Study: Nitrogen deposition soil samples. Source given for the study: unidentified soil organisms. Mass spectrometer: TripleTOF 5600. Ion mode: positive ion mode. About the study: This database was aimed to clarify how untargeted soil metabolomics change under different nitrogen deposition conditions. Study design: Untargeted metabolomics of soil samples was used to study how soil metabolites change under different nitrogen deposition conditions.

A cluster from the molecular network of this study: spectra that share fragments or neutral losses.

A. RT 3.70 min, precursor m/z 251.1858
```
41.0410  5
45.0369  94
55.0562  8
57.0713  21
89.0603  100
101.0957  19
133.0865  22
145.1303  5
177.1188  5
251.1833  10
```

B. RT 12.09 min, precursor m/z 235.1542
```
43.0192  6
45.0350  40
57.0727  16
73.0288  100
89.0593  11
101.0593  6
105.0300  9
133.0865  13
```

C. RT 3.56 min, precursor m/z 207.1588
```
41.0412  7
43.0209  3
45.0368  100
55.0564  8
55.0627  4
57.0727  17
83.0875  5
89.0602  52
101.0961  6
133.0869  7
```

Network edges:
A vs C: delta m/z 44.0270, +C2H4O
A vs B: delta m/z 16.0316, +CH4

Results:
C: [M+H]+ of Triethylene glycol monobutyl ether (C10H22O4); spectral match. CCCCOCCOCCOCCO. Compound class: Organic oxygen compounds > Organooxygen compounds.
A: Composition C12H27O5+; not identified further. Class: Organooxygen compounds.
B: Likely formula C11H22O5 ([M+H]+, ion C11H23O5+). Class: Carboxylic acids and derivatives.
